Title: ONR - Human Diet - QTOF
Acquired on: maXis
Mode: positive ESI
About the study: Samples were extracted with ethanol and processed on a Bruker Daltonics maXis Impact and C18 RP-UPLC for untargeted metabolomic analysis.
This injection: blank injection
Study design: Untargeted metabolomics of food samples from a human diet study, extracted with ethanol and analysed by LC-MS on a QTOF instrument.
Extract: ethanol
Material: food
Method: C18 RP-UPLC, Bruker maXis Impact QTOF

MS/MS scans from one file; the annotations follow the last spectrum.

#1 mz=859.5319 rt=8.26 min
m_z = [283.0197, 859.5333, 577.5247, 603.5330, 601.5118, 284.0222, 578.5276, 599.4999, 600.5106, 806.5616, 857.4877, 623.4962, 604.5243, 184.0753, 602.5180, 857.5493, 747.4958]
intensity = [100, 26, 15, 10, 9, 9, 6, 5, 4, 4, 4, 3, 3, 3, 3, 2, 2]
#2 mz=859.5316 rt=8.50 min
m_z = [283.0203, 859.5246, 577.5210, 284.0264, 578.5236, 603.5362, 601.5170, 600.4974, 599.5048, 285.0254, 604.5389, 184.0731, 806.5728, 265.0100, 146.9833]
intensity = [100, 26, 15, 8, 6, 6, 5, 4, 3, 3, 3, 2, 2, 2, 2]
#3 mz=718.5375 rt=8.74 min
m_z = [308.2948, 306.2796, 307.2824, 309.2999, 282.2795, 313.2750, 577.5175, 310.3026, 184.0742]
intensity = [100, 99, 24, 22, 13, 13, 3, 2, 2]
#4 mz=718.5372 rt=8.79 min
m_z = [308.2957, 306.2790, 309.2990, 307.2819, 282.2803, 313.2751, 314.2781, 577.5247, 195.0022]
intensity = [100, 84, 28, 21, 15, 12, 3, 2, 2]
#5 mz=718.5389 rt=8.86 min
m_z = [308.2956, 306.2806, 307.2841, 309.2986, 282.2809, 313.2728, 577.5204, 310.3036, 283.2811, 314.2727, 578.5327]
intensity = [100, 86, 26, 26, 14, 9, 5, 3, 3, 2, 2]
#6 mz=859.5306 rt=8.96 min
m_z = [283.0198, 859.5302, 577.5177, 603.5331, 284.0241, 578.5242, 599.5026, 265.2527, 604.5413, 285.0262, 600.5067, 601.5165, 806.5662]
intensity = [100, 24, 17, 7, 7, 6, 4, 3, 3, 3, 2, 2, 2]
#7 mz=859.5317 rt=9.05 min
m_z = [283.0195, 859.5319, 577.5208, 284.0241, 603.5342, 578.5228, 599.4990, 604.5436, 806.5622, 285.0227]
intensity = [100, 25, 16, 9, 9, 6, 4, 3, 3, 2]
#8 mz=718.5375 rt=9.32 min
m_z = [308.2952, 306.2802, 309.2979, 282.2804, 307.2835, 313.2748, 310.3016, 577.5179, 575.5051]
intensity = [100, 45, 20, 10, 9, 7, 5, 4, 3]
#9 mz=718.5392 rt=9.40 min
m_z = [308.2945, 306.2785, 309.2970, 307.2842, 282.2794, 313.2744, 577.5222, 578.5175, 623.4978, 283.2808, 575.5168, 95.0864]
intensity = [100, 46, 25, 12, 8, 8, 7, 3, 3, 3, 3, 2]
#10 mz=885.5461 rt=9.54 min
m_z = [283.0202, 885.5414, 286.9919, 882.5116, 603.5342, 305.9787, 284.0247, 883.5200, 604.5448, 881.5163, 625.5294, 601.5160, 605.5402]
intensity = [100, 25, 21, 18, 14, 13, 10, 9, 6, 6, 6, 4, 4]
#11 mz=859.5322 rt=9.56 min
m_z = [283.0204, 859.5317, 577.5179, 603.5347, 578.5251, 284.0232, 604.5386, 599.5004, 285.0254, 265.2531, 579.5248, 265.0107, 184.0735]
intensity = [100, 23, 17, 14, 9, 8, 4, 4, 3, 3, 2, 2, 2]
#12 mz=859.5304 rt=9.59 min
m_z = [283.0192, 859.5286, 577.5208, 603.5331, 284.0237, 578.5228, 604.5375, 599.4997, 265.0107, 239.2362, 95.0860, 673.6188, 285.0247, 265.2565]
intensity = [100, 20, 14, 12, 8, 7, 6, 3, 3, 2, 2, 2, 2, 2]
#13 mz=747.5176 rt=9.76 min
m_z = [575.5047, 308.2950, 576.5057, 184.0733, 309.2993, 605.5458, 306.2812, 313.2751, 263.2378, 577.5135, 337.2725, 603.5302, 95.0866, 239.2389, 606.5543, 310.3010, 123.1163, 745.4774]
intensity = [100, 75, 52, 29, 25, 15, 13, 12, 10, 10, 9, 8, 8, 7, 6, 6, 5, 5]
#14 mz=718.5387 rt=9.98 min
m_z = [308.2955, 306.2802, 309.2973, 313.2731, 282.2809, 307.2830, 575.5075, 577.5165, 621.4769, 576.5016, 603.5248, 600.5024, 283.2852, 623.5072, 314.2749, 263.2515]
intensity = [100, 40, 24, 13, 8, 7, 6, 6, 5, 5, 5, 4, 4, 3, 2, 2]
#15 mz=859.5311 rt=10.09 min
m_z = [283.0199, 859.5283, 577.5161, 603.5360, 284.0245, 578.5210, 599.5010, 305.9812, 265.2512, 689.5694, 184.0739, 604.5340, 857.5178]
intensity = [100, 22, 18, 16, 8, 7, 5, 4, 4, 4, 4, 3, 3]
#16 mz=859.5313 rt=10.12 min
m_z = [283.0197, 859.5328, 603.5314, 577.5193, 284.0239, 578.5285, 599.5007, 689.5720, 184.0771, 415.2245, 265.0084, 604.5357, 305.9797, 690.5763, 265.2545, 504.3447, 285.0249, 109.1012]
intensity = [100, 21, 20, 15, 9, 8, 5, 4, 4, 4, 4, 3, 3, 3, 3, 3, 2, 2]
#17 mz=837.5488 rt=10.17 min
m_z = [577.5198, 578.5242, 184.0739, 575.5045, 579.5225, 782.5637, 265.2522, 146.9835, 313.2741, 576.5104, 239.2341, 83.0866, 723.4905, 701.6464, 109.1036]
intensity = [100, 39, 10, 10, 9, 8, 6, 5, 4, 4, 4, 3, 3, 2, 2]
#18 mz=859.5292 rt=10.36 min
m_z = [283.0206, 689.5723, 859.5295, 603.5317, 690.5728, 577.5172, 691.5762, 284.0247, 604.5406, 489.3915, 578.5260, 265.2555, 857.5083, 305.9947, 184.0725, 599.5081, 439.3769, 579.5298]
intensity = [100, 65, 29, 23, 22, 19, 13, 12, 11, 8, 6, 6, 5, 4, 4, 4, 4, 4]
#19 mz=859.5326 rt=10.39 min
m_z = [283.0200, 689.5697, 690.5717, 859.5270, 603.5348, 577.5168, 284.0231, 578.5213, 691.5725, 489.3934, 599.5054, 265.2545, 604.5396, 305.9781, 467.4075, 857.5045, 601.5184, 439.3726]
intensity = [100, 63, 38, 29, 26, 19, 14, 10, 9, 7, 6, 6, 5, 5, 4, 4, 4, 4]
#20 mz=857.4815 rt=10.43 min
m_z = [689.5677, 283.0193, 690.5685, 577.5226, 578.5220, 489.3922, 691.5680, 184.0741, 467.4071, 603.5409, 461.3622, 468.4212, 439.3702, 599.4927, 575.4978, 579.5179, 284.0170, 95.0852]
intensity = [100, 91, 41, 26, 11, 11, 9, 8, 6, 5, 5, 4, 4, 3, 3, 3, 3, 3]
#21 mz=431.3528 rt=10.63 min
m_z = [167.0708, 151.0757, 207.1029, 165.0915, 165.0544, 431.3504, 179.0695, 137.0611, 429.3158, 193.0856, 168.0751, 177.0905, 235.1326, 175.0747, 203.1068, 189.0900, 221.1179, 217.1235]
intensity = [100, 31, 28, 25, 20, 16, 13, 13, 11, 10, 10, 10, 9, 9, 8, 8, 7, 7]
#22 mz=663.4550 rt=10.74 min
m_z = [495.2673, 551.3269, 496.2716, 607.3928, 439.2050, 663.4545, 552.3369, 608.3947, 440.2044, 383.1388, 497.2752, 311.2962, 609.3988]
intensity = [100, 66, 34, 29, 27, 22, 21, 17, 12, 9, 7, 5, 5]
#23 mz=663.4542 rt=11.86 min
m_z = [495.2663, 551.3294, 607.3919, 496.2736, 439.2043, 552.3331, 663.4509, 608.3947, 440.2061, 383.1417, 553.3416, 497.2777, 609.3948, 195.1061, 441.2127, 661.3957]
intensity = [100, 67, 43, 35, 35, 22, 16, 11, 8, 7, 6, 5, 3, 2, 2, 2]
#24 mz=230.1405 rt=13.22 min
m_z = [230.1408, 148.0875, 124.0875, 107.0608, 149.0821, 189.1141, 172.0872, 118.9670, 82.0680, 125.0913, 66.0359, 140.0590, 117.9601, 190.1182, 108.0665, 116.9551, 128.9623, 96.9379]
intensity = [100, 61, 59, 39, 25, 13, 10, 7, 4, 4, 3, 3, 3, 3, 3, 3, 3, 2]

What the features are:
1 (859.5319): Likely formula C43H81O13P ([M+Na]+, ion C43H81NaO13P+). Likely class: Glycerophospholipids.
Peak assignments: 283.0197 C6H13NaO9P+; 599.4999 C37H68NaO4+; 859.5333 C43H81NaO13P+ (precursor)
2 (859.5316): Likely formula C43H81O13P ([M+Na]+, ion C43H81NaO13P+).
Peak assignments: 577.5210 C37H69O4+; 603.5362 C39H71O4+; 859.5246 C43H81NaO13P+ (precursor)
3 (718.5375): The ion is C39H77NO8P+. Likely class: Glycerophospholipids.
Peak assignments: 282.2795 C18H36NO+; 306.2796 C20H36NO+; 308.2948 C20H38NO+; 313.2750 C19H37O3+
4 (718.5372): The ion is C39H77NO8P+. Likely class: Glycerophospholipids.
Peak assignments: 282.2803 C18H36NO+; 306.2790 C20H36NO+; 308.2957 C20H38NO+; 313.2751 C19H37O3+
5 (718.5389): Lipid PE 34:1 (C39H76NO8P, [M+H]+); chains and positions are not fixed.
Peak assignments: 306.2806 C20H36NO+; 308.2956 C20H38NO+; 313.2728 C19H37O3+; 577.5204 C37H69O4+
6 (859.5306): Likely formula C43H81O13P ([M+Na]+, ion C43H81NaO13P+).
Peak assignments: 283.0198 C6H13NaO9P+; 859.5302 C43H81NaO13P+ (precursor)
7 (859.5317): Likely formula C43H81O13P ([M+Na]+, ion C43H81NaO13P+).
Peak assignments: 283.0195 C6H13NaO9P+; 577.5208 C37H69O4+; 599.4990 C37H68NaO4+; 859.5319 C43H81NaO13P+ (precursor)
8 (718.5375): The ion is C39H77NO8P+.
Peak assignments: 282.2804 C18H36NO+; 306.2802 C20H36NO+; 308.2952 C20H38NO+; 313.2748 C19H37O3+; 577.5179 C37H69O4+
9 (718.5392): Lipid PE 34:1 (C39H76NO8P, [M+H]+); chains and positions are not fixed.
Peak assignments: 282.2794 C18H36NO+; 306.2785 C20H36NO+; 308.2945 C20H38NO+; 313.2744 C19H37O3+
10 (885.5461): Likely formula C45H83O13P ([M+Na]+, ion C45H83NaO13P+).
Peak assignments: 283.0202 C6H13NaO9P+; 286.9919 C8H9NaO8P+; 625.5294 C36H75NaO4P+; 885.5414 C45H83NaO13P+ (precursor)
11 (859.5322): Likely formula C43H81O13P ([M+Na]+, ion C43H81NaO13P+).
12 (859.5304): Likely formula C43H81O13P ([M+Na]+, ion C43H81NaO13P+). Likely class: Glycerophospholipids.
Peak assignments: 283.0192 C6H13NaO9P+; 577.5208 C37H69O4+; 859.5286 C43H81NaO13P+ (precursor)
13 (747.5176): Likely formula C40H75O10P ([M+H]+, ion C40H76O10P+).
Peak assignments: 123.1163 C9H15+; 184.0733 C9H12O4+•; 263.2378 C18H31O+; 313.2751 C19H37O3+; 337.2725 C21H37O3+; 575.5047 C37H67O4+
14 (718.5387): Lipid PE 34:1 (C39H76NO8P, [M+H]+); chains and positions are not fixed.
Peak assignments: 306.2802 C20H36NO+; 308.2955 C20H38NO+; 313.2731 C19H37O3+
15 (859.5311): Likely formula C43H81O13P ([M+Na]+, ion C43H81NaO13P+). Likely class: Glycerophospholipids.
Peak assignments: 265.2512 C16H34NaO+; 283.0199 C6H13NaO9P+; 577.5161 C35H70NaO4+; 599.5010 C37H68NaO4+; 603.5360 C39H71O4+; 859.5283 C43H81NaO13P+ (precursor)
16 (859.5313): Likely formula C43H81O13P ([M+Na]+, ion C43H81NaO13P+). Likely class: Glycerophospholipids.
Peak assignments: 283.0197 C6H13NaO9P+; 599.5007 C37H68NaO4+; 603.5314 C37H72NaO4+; 689.5720 C41H78NaO6+; 859.5328 C43H81NaO13P+ (precursor)
17 (837.5488): Likely formula C43H81O13P ([M+H]+, ion C43H82O13P+). Likely class: Glycerophospholipids.
Peak assignments: 146.9835 C4H4O4P+; 184.0739 C9H12O4+•; 265.2522 C18H33O+; 313.2741 C19H37O3+; 575.5045 C37H67O4+; 577.5198 C37H69O4+
18 (859.5292): Lipid PI 34:1 (C43H81O13P, [M+Na]+); chains and positions are not fixed.
Peak assignments: 489.3915 C29H54NaO4+; 603.5317 C37H72NaO4+; 689.5723 C41H78NaO6+; 859.5295 C43H81NaO13P+ (precursor)
19 (859.5326): Lipid PI 34:1 (C43H81O13P, [M+Na]+); chains and positions are not fixed.
Peak assignments: 283.0200 C6H13NaO9P+; 467.4075 C27H56NaO4+; 577.5168 C35H70NaO4+; 599.5054 C39H67O4+; 689.5697 C41H78NaO6+; 859.5270 C43H81NaO13P+ (precursor)
20 (857.4815): No annotation.
21 (431.3528): Tentative composition C28H47O3+.
Peak assignments: 151.0757 C9H11O2+; 165.0544 C9H9O3+; 165.0915 C10H13O2+; 167.0708 C9H11O3+; 175.0747 C11H11O2+; 177.0905 C11H13O2+; 179.0695 C10H11O3+; 193.0856 C11H13O3+; 203.1068 C13H15O2+; 221.1179 C13H17O3+; 235.1326 C14H19O3+; 431.3504 C28H47O3+ (precursor)
22 (663.4550): Level 2: Tris(2,4-di-tert-butylphenyl)phosphate | C42H63O4P | [M+H]+ | CC(C)(C)c1ccc(OP(=O)(Oc2ccc(C(C)(C)C)cc2C(C)(C)C)Oc2ccc(C(C)(C)C)cc2C(C)(C)C)c(C(C)(C)C)c1.
Peak assignments: 439.2050 C26H32O4P+; 495.2673 C30H40O4P+; 551.3269 C34H48O4P+; 552.3369 C34H49O4P+•; 607.3928 C38H56O4P+ (loss of C4H8); 663.4545 C42H64O4P+ (precursor)
23 (663.4542): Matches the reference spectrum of Tris(2,4-di-tert-butylphenyl)phosphate. Formula C42H63O4P, ion [M+H]+, structure CC(C)(C)c1ccc(OP(=O)(Oc2ccc(C(C)(C)C)cc2C(C)(C)C)Oc2ccc(C(C)(C)C)cc2C(C)(C)C)c(C(C)(C)C)c1.
Peak assignments: 383.1417 C22H24O4P+; 439.2043 C26H32O4P+; 495.2663 C30H40O4P+; 496.2736 C30H41O4P+•; 551.3294 C34H48O4P+; 607.3919 C38H56O4P+ (loss of C4H8); 663.4509 C42H64O4P+ (precursor)
24 (230.1405): The ion is C12H16N5+.
Peak assignments: 107.0608 C6H7N2+; 124.0875 C6H10N3+; 148.0875 C8H10N3+ (loss of C4H6N2); 149.0821 C7H9N4+ (loss of C5H7N); 172.0872 C10H10N3+ (loss of C2H6N2); 189.1141 C10H13N4+ (loss of C2H3N); 230.1408 C12H16N5+ (precursor)
